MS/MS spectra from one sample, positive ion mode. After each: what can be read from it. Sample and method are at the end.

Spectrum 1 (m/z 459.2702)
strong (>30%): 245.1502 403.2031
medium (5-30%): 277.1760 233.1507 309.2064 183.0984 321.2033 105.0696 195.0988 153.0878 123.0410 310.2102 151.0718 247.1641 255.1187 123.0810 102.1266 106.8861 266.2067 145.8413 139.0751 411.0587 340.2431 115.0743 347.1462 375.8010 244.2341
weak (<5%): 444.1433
Ion formula C22H39N2O8+; adduct and structure open. Another ion of the same compound would help confirm this. tR 7.8 min.

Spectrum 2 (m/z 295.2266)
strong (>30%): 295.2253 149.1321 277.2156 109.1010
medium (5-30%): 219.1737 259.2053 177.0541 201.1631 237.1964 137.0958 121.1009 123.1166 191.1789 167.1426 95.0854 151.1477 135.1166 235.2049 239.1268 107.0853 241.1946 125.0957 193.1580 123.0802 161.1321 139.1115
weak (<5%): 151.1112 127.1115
Peaks explained: 277.2156 C18H29O2+, 149.1321 C11H17+. Ion formula C18H31O3+; adduct and structure open. tR 10.6 min.

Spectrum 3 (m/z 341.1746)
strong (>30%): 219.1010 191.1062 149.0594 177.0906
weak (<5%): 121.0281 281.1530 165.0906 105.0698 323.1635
Ion formula C21H25O4+; adduct and structure open. Likely class: Organooxygen compounds. tR 12.3 min.

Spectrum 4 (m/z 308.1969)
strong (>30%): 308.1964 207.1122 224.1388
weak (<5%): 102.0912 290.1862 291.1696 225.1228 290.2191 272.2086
Peaks explained: 291.1696 C16H23N2O3+, 290.1862 C16H24N3O2+, 224.1388 C11H18N3O2+, 207.1122 C11H15N2O2+, 102.0912 C5H12NO+. Ion formula probably C16H26N3O3+. tR 11.8 min.

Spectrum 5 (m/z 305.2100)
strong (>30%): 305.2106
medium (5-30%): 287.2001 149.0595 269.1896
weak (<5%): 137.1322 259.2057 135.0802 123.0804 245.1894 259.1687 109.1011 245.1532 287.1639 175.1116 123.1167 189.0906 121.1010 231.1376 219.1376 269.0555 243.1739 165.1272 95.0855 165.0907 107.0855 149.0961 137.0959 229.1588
Assigned ions: 287.2001 C19H27O2+, 269.1896 C19H25O+, 149.0595 C9H9O2+, 137.1322 C10H17+. Ion formula C19H29O3+; adduct and structure open. tR 12.3 min.

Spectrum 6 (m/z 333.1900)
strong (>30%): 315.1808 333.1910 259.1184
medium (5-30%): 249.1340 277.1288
Main product ions: 315.1808 C17H23N4O2+, 259.1184 C13H15N4O2+. Ion C17H25N4O3+, likely [M+H]+ of C17H24N4O3; structure open. tR 6.7 min.
Structure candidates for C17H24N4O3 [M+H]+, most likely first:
  CN(C)c1cc2c(cc1NC(=O)C(C)(C)C)n(C)c(=O)c(=O)n2C, p=0.13
  CC(C)c1cnc2c(c1NC(=O)C(C)(C)C)c(=O)n(C)c(=O)n2C, p=0.07
  CCCc1cnc2c(c1NC(=O)C(C)(C)C)c(=O)n(C)c(=O)n2C, p=0.05
  other, p=0.75

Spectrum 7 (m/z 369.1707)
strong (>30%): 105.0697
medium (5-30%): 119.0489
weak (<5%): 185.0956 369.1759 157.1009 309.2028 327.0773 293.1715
Peaks explained: 119.0489 C8H7O+, 105.0697 C8H9+. Ion formula C22H25O5+; adduct and structure open. tR 7.3 min.
Structure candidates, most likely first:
  Cc1ccc(C2OC3COC(c4ccc(C)cc4)OC3C(C(O)CO)O2)cc1 as [M+H-H2O]+, p=0.30
  Cc1ccc(C2OCC3OC4COC(c5ccc(C)cc5)OC4C3O2)cc1 as [M+H]+ (in silico), p=0.04
  Cc1ccc(C2OCC3OCC4OC(c5ccc(C)cc5)OC4C3O2)cc1 as [M+H]+ (in silico), p=0.04
  other, p=0.62

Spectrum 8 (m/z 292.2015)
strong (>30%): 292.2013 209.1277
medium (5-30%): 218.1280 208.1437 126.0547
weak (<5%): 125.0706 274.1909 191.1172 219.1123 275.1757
Peaks explained: 218.1280 C12H16N3O+, 209.1277 C11H17N2O2+, 208.1437 C11H18N3O+. Ion C16H26N3O2+, likely [M+H]+ of C16H25N3O2; structure open. Likely class: Organonitrogen compounds. tR 7.9 min.

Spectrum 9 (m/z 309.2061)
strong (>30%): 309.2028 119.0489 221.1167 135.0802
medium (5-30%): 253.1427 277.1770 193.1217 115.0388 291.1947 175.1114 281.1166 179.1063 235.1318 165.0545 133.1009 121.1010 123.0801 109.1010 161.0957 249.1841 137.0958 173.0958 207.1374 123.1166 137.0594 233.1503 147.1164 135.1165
Ion formula probably C18H29O4+. tR 9.9 min.

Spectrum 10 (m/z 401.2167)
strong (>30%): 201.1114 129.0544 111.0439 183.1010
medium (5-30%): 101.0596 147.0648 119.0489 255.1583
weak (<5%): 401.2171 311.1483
Peaks explained: 201.1114 C10H17O4+, 129.0544 C6H9O3+. Ion formula C20H33O8+; adduct and structure open. Likely class: Carboxylic acids and derivatives. tR 7.8 min.

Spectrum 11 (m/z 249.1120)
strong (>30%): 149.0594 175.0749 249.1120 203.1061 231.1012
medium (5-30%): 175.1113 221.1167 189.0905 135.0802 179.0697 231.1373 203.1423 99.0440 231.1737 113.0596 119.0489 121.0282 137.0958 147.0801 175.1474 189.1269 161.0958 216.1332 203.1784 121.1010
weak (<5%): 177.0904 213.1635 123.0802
Assigned ions: 203.1061 C13H15O2+, 175.0749 C11H11O2+, 149.0594 C9H9O2+. Ion C14H17O4+, likely [M+H]+ of C14H16O4; structure open. tR 7.0 min.

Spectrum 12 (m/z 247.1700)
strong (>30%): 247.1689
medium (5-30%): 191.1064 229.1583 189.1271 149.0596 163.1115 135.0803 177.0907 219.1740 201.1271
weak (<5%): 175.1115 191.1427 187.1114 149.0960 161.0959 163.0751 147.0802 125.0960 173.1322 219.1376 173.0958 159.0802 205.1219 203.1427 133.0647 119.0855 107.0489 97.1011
Main product ions: 229.1583 C16H21O+, 191.1064 C12H15O2+. Ion formula C16H23O2+; adduct and structure open. tR 10.8 min.

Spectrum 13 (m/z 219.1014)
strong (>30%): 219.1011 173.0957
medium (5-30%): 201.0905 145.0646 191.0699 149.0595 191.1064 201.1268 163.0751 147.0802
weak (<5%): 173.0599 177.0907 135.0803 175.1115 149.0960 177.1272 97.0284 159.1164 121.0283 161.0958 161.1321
Fragments: 201.0905 C13H13O2+, 173.0957 C12H13O+, 145.0646 C10H9O+. Ion formula C13H15O3+; adduct and structure open. tR 6.8 min.

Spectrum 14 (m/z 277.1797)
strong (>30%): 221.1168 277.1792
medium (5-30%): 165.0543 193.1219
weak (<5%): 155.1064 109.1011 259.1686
Fragments: 221.1168 C13H17O3+, 165.0543 C9H9O3+. Ion formula C17H25O3+; adduct and structure open. tR 11.2 min.

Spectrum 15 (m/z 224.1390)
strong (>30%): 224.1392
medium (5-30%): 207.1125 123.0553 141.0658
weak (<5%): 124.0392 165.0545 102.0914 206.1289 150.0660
Fragment formulas: 207.1125 C11H15N2O2+, 141.0658 C6H9N2O2+, 124.0392 C6H6NO2+, 123.0553 C6H7N2O+. Ion C11H18N3O2+, likely [M+H]+ of C11H17N3O2; structure open. tR 11.6 min.

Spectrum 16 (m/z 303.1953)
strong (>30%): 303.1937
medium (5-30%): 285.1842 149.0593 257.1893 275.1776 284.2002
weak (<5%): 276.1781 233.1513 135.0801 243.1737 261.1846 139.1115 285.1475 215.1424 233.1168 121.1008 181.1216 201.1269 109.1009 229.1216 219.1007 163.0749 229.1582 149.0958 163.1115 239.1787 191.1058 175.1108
Main product ions: 285.1842 C19H25O2+, 257.1893 C18H25O+, 243.1737 C17H23O+, 233.1513 C15H21O2+, 149.0593 C9H9O2+, 135.0801 C9H11O+. Ion formula C19H27O3+; adduct and structure open. tR 12.2 min.

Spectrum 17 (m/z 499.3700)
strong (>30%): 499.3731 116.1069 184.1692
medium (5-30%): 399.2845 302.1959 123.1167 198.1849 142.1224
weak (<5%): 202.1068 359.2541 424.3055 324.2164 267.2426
Ion C27H51N2O6+, likely [M+H]+ of C27H50N2O6; structure open. tR 9.7 min.

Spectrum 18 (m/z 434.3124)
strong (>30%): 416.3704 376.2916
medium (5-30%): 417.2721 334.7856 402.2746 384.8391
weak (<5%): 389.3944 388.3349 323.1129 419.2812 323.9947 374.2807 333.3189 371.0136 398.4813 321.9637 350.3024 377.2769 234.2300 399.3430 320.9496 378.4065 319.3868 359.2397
Unassigned. tR 9.7 min.

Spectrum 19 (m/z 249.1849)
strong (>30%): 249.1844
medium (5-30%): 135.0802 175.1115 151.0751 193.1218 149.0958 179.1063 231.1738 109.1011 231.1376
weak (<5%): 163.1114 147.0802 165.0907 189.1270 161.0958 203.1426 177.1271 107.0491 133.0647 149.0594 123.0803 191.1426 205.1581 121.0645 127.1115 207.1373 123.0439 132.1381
Peaks explained: 193.1218 C12H17O2+, 175.1115 C12H15O+, 151.0751 C9H11O2+, 135.0802 C9H11O+. Ion formula C16H25O2+; adduct and structure open. tR 10.2 min.

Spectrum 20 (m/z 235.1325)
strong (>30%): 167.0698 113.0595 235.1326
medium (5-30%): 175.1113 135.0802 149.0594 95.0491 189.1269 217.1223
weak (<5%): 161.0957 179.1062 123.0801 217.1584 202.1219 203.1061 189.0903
Ion formula C14H19O3+; adduct and structure open. tR 7.6 min.

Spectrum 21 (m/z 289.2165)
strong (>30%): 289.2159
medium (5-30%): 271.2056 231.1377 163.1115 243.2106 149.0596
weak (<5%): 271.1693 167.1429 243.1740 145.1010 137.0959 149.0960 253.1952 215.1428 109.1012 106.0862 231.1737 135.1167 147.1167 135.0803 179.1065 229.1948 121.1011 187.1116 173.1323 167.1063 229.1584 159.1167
Peaks explained: 271.2056 C19H27O+, 243.2106 C18H27+, 231.1377 C15H19O2+, 167.1429 C11H19O+, 163.1115 C11H15O+, 149.0596 C9H9O2+. Ion formula C19H29O2+; adduct and structure open. tR 12.4 min.

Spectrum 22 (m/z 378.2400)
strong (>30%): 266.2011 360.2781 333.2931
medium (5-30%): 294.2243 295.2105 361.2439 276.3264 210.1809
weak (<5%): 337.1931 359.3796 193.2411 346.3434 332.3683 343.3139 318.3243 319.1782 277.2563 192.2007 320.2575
No annotation. tR 12.2 min.

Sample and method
Organism: Homo sapiens
Acquired on: LTQ Orbitrap Velos
Material: primary lung fibroblasts
Time: 24 h
Treatment: icMERS-CoV infection
Method: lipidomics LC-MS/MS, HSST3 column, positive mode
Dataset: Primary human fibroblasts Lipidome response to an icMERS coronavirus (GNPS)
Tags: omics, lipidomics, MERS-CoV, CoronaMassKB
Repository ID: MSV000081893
